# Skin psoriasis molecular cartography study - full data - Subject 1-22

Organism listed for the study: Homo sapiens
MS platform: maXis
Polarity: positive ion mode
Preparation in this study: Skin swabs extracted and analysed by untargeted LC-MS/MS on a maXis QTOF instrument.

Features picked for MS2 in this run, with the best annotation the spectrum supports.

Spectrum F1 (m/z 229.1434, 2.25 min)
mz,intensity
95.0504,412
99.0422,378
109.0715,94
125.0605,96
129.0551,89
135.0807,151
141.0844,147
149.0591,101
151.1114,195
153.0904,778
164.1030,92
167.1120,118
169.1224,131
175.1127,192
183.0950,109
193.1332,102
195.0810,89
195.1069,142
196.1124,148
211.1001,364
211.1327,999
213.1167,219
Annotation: Ion formula C12H21O4+; adduct and structure open.
Peaks: 211.1327 C12H19O3+ loss of H2O; 175.1127 C12H15O+ loss of 3 H2O; 169.1224 C10H17O2+ loss of C2H4O2; 153.0904 C9H13O2+ loss of C3H8O2; 151.1114 C10H15O+ loss of C2H6O3; 149.0591 C9H9O2+ loss of C3H12O2; 135.0807 C9H11O+ loss of C3H10O3; 129.0551 C6H9O3+; 125.0605 C7H9O2+

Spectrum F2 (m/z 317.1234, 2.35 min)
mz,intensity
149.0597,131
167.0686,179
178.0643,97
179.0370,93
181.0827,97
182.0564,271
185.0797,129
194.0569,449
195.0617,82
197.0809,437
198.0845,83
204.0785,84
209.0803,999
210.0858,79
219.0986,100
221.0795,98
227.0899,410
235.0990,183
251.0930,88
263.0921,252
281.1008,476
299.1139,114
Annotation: Ion C14H21O8+, likely [M+H]+ of C14H20O8; structure open.
Peaks: 299.1139 C14H19O7+ loss of H2O; 281.1008 C14H17O6+ loss of 2 H2O; 263.0921 C14H15O5+ loss of 3 H2O; 251.0930 C13H15O5+ loss of CH6O3; 227.0899 C11H15O5+ loss of C3H6O3; 221.0795 C12H13O4+ loss of C2H8O4; 209.0803 C11H13O4+; 197.0809 C10H13O4+; 194.0569 C10H10O4+•; 185.0797 C9H13O4+; 182.0564 C9H10O4+•; 149.0597 C9H9O2+

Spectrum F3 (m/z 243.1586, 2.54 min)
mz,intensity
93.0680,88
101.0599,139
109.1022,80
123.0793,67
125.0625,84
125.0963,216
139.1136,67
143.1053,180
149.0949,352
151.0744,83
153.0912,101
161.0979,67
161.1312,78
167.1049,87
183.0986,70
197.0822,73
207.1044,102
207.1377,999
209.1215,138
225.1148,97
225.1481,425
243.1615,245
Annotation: Ion C13H23O4+, likely [M+H]+ of C13H22O4; structure open.
Peaks: 243.1615 C13H23O4+ (precursor); 225.1481 C13H21O3+ loss of H2O; 207.1377 C13H19O2+ loss of 2 H2O; 161.1312 C12H17+ loss of CH6O4; 153.0912 C9H13O2+ loss of C4H10O2; 149.0949 C10H13O+ loss of C3H10O3; 143.1053 C8H15O2+; 125.0963 C8H13O+; 123.0793 C8H11O+; 109.1022 C8H13+; 101.0599 C5H9O2+

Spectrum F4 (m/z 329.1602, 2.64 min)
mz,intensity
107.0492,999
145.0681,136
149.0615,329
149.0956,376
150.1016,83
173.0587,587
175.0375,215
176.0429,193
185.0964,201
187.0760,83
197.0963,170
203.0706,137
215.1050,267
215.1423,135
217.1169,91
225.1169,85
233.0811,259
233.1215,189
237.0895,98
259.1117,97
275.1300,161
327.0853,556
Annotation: Ion C16H25O7+, likely [M+H]+ of C16H24O7; structure open.
Peaks: 233.0811 C13H13O4+ loss of C3H12O3; 215.1423 C15H19O+; 215.1050 C14H15O2+; 197.0963 C14H13O+; 185.0964 C13H13O+; 175.0375 C10H7O3+; 173.0587 C11H9O2+; 149.0956 C10H13O+; 107.0492 C7H7O+
Ranked candidates for C16H24O7 [M+H]+: Rhododendrin, CC(CCc1ccc(O)cc1)OC1OC(CO)C(O)C(O)C1O, p=47%; CC(O)CCc1ccc(OC2OC(CO)C(O)C(O)C2O)cc1, p=10%; other, p=43%

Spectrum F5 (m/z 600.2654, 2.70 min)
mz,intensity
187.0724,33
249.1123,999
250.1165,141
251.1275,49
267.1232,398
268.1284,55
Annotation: [M+NH4]+, C28H38O13, COc1cc(C2c3c(cc(OC)c(O)c3OC)CC(CO)C2COC2OC(CO)C(O)C(O)C2O)cc(OC)c1O, Lyoniresinol 9'-glucoside [level 2] Ambiguous: COc1cc(C2c3cc(OC)c(OC4OC(CO)C(O)C(O)C4O)c(OC)c3CC(CO)C2CO)cc(OC)c1O fits too. Class: Lignan glycosides.
Peaks: 267.1232 C14H19O5+; 251.1275 C14H19O4+; 249.1123 C14H17O4+

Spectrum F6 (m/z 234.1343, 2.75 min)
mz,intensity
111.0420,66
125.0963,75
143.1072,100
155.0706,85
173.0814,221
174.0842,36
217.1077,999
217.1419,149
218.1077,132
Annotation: Ion formula C10H20NO5+; adduct and structure open.
Peaks: 217.1077 C10H17O5+ loss of NH3; 173.0814 C8H13O4+ loss of C2H7NO; 155.0706 C8H11O3+ loss of C2H9NO2; 143.1072 C8H15O2+ loss of C2H5NO3; 125.0963 C8H13O+

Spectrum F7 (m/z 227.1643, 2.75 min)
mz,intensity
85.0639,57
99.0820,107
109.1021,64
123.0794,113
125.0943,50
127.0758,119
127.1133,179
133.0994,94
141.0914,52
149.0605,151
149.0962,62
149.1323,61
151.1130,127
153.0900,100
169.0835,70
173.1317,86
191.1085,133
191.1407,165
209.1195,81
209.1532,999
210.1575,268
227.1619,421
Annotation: Ion C13H23O3+, likely [M+H]+ of C13H22O3; structure open.
Peaks: 227.1619 C13H23O3+ (precursor); 209.1532 C13H21O2+ loss of H2O; 173.1317 C13H17+ loss of 3 H2O; 153.0900 C9H13O2+ loss of C4H10O; 149.1323 C11H17+ loss of C2H6O3; 149.0962 C10H13O+ loss of C3H10O2; 141.0914 C8H13O2+ loss of C5H10O; 127.0758 C7H11O2+; 123.0794 C8H11O+; 109.1021 C8H13+; 85.0639 C5H9O+

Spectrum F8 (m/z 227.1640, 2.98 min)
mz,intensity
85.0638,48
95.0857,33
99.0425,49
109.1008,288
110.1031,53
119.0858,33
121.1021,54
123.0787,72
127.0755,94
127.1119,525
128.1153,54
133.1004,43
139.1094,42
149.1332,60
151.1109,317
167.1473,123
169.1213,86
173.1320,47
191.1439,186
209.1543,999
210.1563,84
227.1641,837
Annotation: Ion formula C13H23O3+; adduct and structure open.
Peaks: 227.1641 C13H23O3+ (precursor); 209.1543 C13H21O2+ loss of H2O; 191.1439 C13H19O+ loss of 2 H2O; 173.1320 C13H17+ loss of 3 H2O; 169.1213 C10H17O2+ loss of C3H6O; 151.1109 C10H15O+ loss of C3H8O2; 149.1332 C11H17+ loss of C2H6O3; 133.1004 C10H13+ loss of C3H10O3; 127.1119 C8H15O+; 127.0755 C7H11O2+; 121.1021 C9H13+; 109.1008 C8H13+; 85.0638 C5H9O+

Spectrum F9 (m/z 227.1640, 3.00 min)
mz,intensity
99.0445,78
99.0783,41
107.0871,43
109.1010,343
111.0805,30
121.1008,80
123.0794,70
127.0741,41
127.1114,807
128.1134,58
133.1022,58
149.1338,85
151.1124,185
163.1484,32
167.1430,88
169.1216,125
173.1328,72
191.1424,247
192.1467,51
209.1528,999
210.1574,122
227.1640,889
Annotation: Ion formula C13H23O3+; adduct and structure open.
Peaks: 227.1640 C13H23O3+ (precursor); 209.1528 C13H21O2+ loss of H2O; 191.1424 C13H19O+ loss of 2 H2O; 173.1328 C13H17+ loss of 3 H2O; 169.1216 C10H17O2+ loss of C3H6O; 167.1430 C11H19O+ loss of C2H4O2; 151.1124 C10H15O+ loss of C3H8O2; 133.1022 C10H13+ loss of C3H10O3; 127.1114 C8H15O+; 127.0741 C7H11O2+; 123.0794 C8H11O+; 121.1008 C9H13+; 109.1010 C8H13+; 99.0445 C5H7O2+

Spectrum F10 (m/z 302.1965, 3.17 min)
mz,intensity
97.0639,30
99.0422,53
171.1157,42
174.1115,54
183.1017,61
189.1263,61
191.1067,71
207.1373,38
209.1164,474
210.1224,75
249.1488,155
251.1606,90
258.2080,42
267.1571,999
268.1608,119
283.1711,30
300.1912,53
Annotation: Ion C15H28NO5+, likely [M+NH4]+ of C15H24O5; structure open.
Peaks: 267.1571 C15H23O4+ loss of H2O + NH3; 258.2080 C14H28NO3+ loss of CO2; 249.1488 C15H21O3+ loss of 2 H2O + NH3; 209.1164 C12H17O3+ loss of C3H11NO2; 191.1067 C12H15O2+; 189.1263 C13H17O+; 183.1017 C10H15O3+; 174.1115 C8H16NO3+; 171.1157 C13H15+

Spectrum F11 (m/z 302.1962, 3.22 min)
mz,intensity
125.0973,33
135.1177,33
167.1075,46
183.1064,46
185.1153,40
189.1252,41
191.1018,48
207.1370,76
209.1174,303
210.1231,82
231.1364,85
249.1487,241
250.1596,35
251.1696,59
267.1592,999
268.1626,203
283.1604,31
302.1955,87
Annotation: Ion C15H28NO5+, likely [M+NH4]+ of C15H24O5; structure open.
Peaks: 302.1955 C15H28NO5+ (precursor); 267.1592 C15H23O4+ loss of H2O + NH3; 249.1487 C15H21O3+ loss of 2 H2O + NH3; 231.1364 C15H19O2+ loss of H9NO3; 209.1174 C12H17O3+ loss of C3H11NO2; 207.1370 C13H19O2+ loss of C2H9NO3; 167.1075 C10H15O2+

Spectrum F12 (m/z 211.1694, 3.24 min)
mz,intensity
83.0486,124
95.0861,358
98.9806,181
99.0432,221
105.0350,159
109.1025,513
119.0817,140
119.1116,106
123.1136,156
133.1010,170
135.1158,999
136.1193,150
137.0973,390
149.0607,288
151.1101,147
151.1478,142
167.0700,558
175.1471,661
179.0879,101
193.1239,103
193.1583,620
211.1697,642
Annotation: Ion formula C13H23O2+; adduct and structure open. Possibly formed in the source.
Peaks: 211.1697 C13H23O2+ (precursor); 193.1583 C13H21O+ loss of H2O; 175.1471 C13H19+ loss of 2 H2O; 151.1478 C11H19+ loss of C2H4O2; 135.1158 C10H15+ loss of C3H8O2; 133.1010 C10H13+ loss of C3H10O2; 99.0432 C5H7O2+; 95.0861 C7H11+; 83.0486 C5H7O+
